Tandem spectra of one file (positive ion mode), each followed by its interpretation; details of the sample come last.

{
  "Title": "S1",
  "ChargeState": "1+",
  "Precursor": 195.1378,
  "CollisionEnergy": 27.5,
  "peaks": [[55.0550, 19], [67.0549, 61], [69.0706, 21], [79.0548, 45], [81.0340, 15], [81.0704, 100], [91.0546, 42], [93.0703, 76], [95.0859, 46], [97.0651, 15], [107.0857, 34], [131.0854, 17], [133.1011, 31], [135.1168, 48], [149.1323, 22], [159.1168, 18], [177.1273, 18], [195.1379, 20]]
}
The ion is C12H19O2+.
Fragment ions: 195.1379: C12H19O2+ precursor; 177.1273: C12H17O+ (loss of H2O); 159.1168: C12H15+ (loss of 2 H2O); 149.1323: C11H17+ (loss of CH2O2); 135.1168: C10H15+ (loss of C2H4O2); 133.1011: C10H13+ (loss of C2H6O2); 131.0854: C10H11+ (loss of C2H8O2); 107.0857: C8H11+ (loss of C4H8O2); 97.0651: C6H9O+ (loss of C6H10O); 95.0859: C7H11+ (loss of C5H8O2); 93.0703: C7H9+ (loss of C5H10O2); 91.0546: C7H7+ (loss of C5H12O2); 81.0704: C6H9+ (loss of C6H10O2); 81.0340: C5H5O+ (loss of C7H14O); 79.0548: C6H7+ (loss of C6H12O2); 69.0706: C5H9+ (loss of C7H10O2); 67.0549: C5H7+ (loss of C7H12O2); 55.0550: C4H7+ (loss of C8H12O2)

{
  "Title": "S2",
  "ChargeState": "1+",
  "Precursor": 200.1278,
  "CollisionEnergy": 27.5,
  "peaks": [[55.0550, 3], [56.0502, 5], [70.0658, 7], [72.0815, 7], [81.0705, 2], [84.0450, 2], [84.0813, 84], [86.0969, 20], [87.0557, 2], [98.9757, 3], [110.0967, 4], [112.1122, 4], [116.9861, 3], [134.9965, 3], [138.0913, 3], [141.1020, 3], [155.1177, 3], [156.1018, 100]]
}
The ion is C10H18NO3+.
Fragment ions: 156.1018: C8H14NO2+ (loss of C2H4O); 112.1122: C7H14N+ (loss of C3H4O3); 86.0969: C5H12N+ (loss of C5H6O3); 84.0813: C5H10N+ (loss of C5H8O3); 72.0815: C4H10N+ (loss of C6H8O3); 70.0658: C4H8N+ (loss of C6H10O3); 56.0502: C3H6N+ (loss of C7H12O3)

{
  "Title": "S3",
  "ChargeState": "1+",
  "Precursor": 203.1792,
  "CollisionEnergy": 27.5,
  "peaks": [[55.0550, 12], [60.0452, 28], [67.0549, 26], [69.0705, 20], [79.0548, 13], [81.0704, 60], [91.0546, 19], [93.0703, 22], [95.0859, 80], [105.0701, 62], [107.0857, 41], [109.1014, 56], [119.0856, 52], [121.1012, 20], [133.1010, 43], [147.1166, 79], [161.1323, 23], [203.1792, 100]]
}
The ion is C15H23+.
Fragment ions: 203.1792: C15H23+ precursor; 161.1323: C12H17+ (loss of C3H6); 147.1166: C11H15+ (loss of C4H8); 133.1010: C10H13+ (loss of C5H10); 121.1012: C9H13+ (loss of C6H10); 119.0856: C9H11+ (loss of C6H12); 109.1014: C8H13+ (loss of C7H10); 107.0857: C8H11+ (loss of C7H12); 105.0701: C8H9+ (loss of C7H14); 95.0859: C7H11+ (loss of C8H12); 93.0703: C7H9+ (loss of C8H14); 91.0546: C7H7+ (loss of C8H16); 81.0704: C6H9+ (loss of C9H14); 79.0548: C6H7+ (loss of C9H16); 69.0705: C5H9+ (loss of C10H14); 67.0549: C5H7+ (loss of C10H16); 55.0550: C4H7+ (loss of C11H16)

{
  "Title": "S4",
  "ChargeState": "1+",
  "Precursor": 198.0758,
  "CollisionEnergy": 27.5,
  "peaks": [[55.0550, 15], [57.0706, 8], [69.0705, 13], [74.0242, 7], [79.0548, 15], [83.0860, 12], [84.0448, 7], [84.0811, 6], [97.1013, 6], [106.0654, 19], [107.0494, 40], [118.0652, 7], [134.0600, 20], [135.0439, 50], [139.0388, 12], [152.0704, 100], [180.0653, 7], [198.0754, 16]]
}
Ion C9H12NO4+, likely [M+H]+ of C9H11NO4; structure open.
Fragment ions: 198.0754: C9H12NO4+ precursor; 180.0653: C9H10NO3+ (loss of H2O); 152.0704: C8H10NO2+ (loss of CH2O2); 139.0388: C7H7O3+ (loss of C2H5NO); 135.0439: C8H7O2+ (loss of CH5NO2); 134.0600: C8H8NO+ (loss of CH2O2 + H2O); 118.0652: C8H8N+ (loss of CH4O4); 107.0494: C7H7O+ (loss of C2H5NO3); 106.0654: C7H8N+ (loss of C2H4O4); 84.0811: C5H10N+ (loss of C4H2O4); 84.0448: C4H6NO+ (loss of C5H6O3); 83.0860: C6H11+ (loss of C3HNO4); 79.0548: C6H7+ (loss of C3H5NO4); 74.0242: C2H4NO2+ (loss of C7H8O2); 69.0705: C5H9+ (loss of C4H3NO4); 57.0706: C4H9+ (loss of C5H3NO4); 55.0550: C4H7+ (loss of C5H5NO4)

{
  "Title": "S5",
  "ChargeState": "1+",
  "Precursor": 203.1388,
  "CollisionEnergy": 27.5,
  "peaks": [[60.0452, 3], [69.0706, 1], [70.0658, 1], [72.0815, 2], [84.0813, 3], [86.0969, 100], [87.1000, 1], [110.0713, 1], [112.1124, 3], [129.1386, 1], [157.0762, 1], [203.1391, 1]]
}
Ion C9H19N2O3+, likely [M+H]+ of C9H18N2O3; structure open. Class: Carboxylic acids and derivatives.
Candidates for C9H18N2O3 [M+H]+, with the chance of each: 0.24 Ala-Ile, CCC(C)C(NC(=O)C(C)N)C(=O)O; 0.04 Ala-Leu, CC(C)CC(NC(=O)C(C)N)C(=O)O; 0.72 not listed
Fragment ions: 203.1391: C9H19N2O3+ precursor; 86.0969: C5H12N+ (loss of C4H7NO3)

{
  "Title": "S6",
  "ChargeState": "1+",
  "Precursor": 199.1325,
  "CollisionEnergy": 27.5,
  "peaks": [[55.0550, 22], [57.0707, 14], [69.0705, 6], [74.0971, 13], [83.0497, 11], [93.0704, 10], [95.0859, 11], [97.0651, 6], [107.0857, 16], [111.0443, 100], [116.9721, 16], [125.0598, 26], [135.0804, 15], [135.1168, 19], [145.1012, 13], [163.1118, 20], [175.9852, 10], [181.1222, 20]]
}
The ion is C11H19O3+.
Fragment ions: 181.1222: C11H17O2+ (loss of H2O); 163.1118: C11H15O+ (loss of 2 H2O); 145.1012: C11H13+ (loss of 3 H2O); 135.1168: C10H15+ (loss of CH2O2 + H2O); 135.0804: C9H11O+ (loss of C2H8O2); 125.0598: C7H9O2+ (loss of C4H10O); 111.0443: C6H7O2+ (loss of C5H12O); 107.0857: C8H11+ (loss of C3H8O3); 97.0651: C6H9O+ (loss of C5H10O2); 95.0859: C7H11+ (loss of C4H8O3); 93.0704: C7H9+ (loss of C4H10O3); 83.0497: C5H7O+ (loss of C6H12O2); 69.0705: C5H9+ (loss of C6H10O3); 57.0707: C4H9+ (loss of C7H10O3); 55.0550: C4H7+ (loss of C7H12O3)

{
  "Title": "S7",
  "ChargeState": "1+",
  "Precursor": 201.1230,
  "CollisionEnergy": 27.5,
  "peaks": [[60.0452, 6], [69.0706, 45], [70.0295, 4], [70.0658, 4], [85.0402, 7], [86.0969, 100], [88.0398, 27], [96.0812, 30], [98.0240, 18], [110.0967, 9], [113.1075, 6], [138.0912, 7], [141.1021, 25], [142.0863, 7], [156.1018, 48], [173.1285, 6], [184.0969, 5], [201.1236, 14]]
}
The ion is C9H17N2O3+.
Candidates for C9H16N2O3 [M+H]+, with the chance of each: 0.11 CC(C)CC1N=C(O)C(CO)N=C1O; 0.04 Cyclo-(Ile-Ser), CCC(C)C1NC(=O)C(CO)NC1=O; 0.85 not listed
Fragment ions: 201.1236: C9H17N2O3+ precursor; 184.0969: C9H14NO3+ (loss of NH3); 173.1285: C8H17N2O2+ (loss of CO); 156.1018: C8H14NO2+ (loss of CH3NO); 142.0863: C7H12NO2+ (loss of C2H5NO); 141.1021: C7H13N2O+ (loss of C2H4O2); 138.0912: C8H12NO+ (loss of CH5NO2); 113.1075: C6H13N2+ (loss of C3H4O3); 110.0967: C7H12N+ (loss of C2H5NO3); 98.0240: C4H4NO2+ (loss of C5H13NO); 96.0812: C6H10N+ (loss of C3H7NO3); 88.0398: C3H6NO2+ (loss of C6H11NO); 86.0969: C5H12N+ (loss of C4H5NO3); 85.0402: C3H5N2O+ (loss of C6H12O2); 70.0295: C3H4NO+ (loss of C6H13NO2); 69.0706: C5H9+ (loss of C4H8N2O3); 60.0452: C2H6NO+ (loss of C7H11NO2)

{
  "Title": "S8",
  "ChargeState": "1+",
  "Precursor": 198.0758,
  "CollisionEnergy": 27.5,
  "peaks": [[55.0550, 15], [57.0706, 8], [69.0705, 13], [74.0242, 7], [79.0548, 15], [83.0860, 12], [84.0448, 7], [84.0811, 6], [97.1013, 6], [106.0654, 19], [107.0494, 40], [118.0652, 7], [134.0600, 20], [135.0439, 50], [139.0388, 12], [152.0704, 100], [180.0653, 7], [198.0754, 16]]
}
Ion C9H12NO4+, likely [M+H]+ of C9H11NO4; structure open.
Fragment ions: 198.0754: C9H12NO4+ precursor; 180.0653: C9H10NO3+ (loss of H2O); 152.0704: C8H10NO2+ (loss of CH2O2); 139.0388: C7H7O3+ (loss of C2H5NO); 135.0439: C8H7O2+ (loss of CH5NO2); 134.0600: C8H8NO+ (loss of CH2O2 + H2O); 118.0652: C8H8N+ (loss of CH4O4); 107.0494: C7H7O+ (loss of C2H5NO3); 106.0654: C7H8N+ (loss of C2H4O4); 84.0811: C5H10N+ (loss of C4H2O4); 84.0448: C4H6NO+ (loss of C5H6O3); 83.0860: C6H11+ (loss of C3HNO4); 79.0548: C6H7+ (loss of C3H5NO4); 74.0242: C2H4NO2+ (loss of C7H8O2); 69.0705: C5H9+ (loss of C4H3NO4); 57.0706: C4H9+ (loss of C5H3NO4); 55.0550: C4H7+ (loss of C5H5NO4)

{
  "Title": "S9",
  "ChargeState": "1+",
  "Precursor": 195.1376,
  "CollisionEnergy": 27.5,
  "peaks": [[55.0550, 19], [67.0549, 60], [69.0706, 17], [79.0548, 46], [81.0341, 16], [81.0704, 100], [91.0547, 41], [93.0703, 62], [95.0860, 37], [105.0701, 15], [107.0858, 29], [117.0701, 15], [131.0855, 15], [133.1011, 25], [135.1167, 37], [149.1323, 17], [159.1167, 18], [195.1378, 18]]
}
The ion is C12H19O2+.
Fragment ions: 195.1378: C12H19O2+ precursor; 159.1167: C12H15+ (loss of 2 H2O); 149.1323: C11H17+ (loss of CH2O2); 135.1167: C10H15+ (loss of C2H4O2); 133.1011: C10H13+ (loss of C2H6O2); 131.0855: C10H11+ (loss of C2H8O2); 117.0701: C9H9+ (loss of C3H10O2); 107.0858: C8H11+ (loss of C4H8O2); 105.0701: C8H9+ (loss of C4H10O2); 95.0860: C7H11+ (loss of C5H8O2); 93.0703: C7H9+ (loss of C5H10O2); 91.0547: C7H7+ (loss of C5H12O2); 81.0704: C6H9+ (loss of C6H10O2); 81.0341: C5H5O+ (loss of C7H14O); 79.0548: C6H7+ (loss of C6H12O2); 69.0706: C5H9+ (loss of C7H10O2); 67.0549: C5H7+ (loss of C7H12O2); 55.0550: C4H7+ (loss of C8H12O2)

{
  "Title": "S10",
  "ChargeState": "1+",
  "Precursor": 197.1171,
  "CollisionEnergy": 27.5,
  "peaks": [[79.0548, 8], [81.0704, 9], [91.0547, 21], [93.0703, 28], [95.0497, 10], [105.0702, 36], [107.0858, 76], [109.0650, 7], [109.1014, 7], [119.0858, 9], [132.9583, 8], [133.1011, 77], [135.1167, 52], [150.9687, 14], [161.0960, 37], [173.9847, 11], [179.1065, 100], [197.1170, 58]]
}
Loliolide, C11H16O3, [M+H]+, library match (level 2). SMILES CC1(C)CC(O)CC2(C)OC(=O)C=C12.
Fragment ions: 197.1170: C11H17O3+ precursor; 179.1065: C11H15O2+ (loss of H2O); 161.0960: C11H13O+ (loss of 2 H2O); 135.1167: C10H15+ (loss of CH2O3); 133.1011: C10H13+ (loss of CH2O2 + H2O); 119.0858: C9H11+ (loss of C2H6O3); 109.1014: C8H13+ (loss of C3H4O3); 109.0650: C7H9O+ (loss of C4H8O2); 107.0858: C8H11+ (loss of C3H6O3); 105.0702: C8H9+ (loss of C3H8O3); 95.0497: C6H7O+ (loss of C5H10O2); 93.0703: C7H9+ (loss of C4H8O3); 91.0547: C7H7+ (loss of C4H10O3); 81.0704: C6H9+ (loss of C5H8O3); 79.0548: C6H7+ (loss of C5H10O3)

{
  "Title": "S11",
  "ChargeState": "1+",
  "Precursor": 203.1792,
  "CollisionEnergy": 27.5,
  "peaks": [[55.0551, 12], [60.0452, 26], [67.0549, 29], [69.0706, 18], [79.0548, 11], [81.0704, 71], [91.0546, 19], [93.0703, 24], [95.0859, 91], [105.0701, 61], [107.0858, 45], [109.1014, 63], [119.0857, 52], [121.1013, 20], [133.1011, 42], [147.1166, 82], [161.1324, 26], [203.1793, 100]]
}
The ion is C15H23+.
Fragment ions: 203.1793: C15H23+ precursor; 161.1324: C12H17+ (loss of C3H6); 147.1166: C11H15+ (loss of C4H8); 133.1011: C10H13+ (loss of C5H10); 121.1013: C9H13+ (loss of C6H10); 119.0857: C9H11+ (loss of C6H12); 109.1014: C8H13+ (loss of C7H10); 107.0858: C8H11+ (loss of C7H12); 105.0701: C8H9+ (loss of C7H14); 95.0859: C7H11+ (loss of C8H12); 93.0703: C7H9+ (loss of C8H14); 91.0546: C7H7+ (loss of C8H16); 81.0704: C6H9+ (loss of C9H14); 79.0548: C6H7+ (loss of C9H16); 69.0706: C5H9+ (loss of C10H14); 67.0549: C5H7+ (loss of C10H16); 55.0551: C4H7+ (loss of C11H16)

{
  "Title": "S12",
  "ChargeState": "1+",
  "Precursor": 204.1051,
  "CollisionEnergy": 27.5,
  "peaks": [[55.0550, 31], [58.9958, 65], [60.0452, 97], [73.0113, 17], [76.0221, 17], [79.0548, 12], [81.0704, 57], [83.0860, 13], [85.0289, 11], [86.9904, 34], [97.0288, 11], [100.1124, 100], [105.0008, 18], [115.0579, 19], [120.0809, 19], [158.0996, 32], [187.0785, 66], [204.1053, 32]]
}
Ion C9H18NO2S+, likely [M+H]+ of C9H17NO2S; structure open.
Candidates for C9H17NO2S [M+H]+, with the chance of each: 0.27 2-pentyl-1,3-thiazolidine-4-carboxylic acid, CCCCCC1NC(C(=O)O)CS1; 0.12 2-pentan-2-yl-1,3-thiazolidine-4-carboxylic acid, CCCC(C)C1NC(C(=O)O)CS1; 0.04 CC(C)CCC1NC(C(=O)O)CS1 (in silico); 0.03 CCC(C)CC1NC(C(=O)O)CS1 (in silico); 0.54 not listed
Fragment ions: 204.1053: C9H18NO2S+ precursor; 187.0785: C9H15O2S+ (loss of NH3); 158.0996: C8H16NS+ (loss of CH2O2); 120.0809: C8H10N+ (loss of CH8O2S); 115.0579: C6H11S+ (loss of C3H7NO2); 105.0008: C3H5O2S+ (loss of C6H13N); 100.1124: C6H14N+ (loss of C3H4O2S); 97.0288: C5H5O2+ (loss of C4H13NS); 86.9904: C3H3OS+ (loss of C6H15NO); 85.0289: C4H5O2+ (loss of C5H13NS); 83.0860: C6H11+ (loss of C3H7NO2S); 81.0704: C6H9+ (loss of C3H9NO2S); 79.0548: C6H7+ (loss of C3H11NO2S); 76.0221: C2H6NS+ (loss of C7H12O2); 73.0113: C3H5S+ (loss of C6H13NO2); 60.0452: C2H6NO+ (loss of C7H12OS); 58.9958: C2H3S+ (loss of C7H15NO2); 55.0550: C4H7+ (loss of C5H11NO2S)

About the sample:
Source given for the study: Polygonatum cyrtonema
Instrument: Q Exactive
Title: Reference metabolome of Polygonatum cyrtonema, several tissues, redundant spectra removed
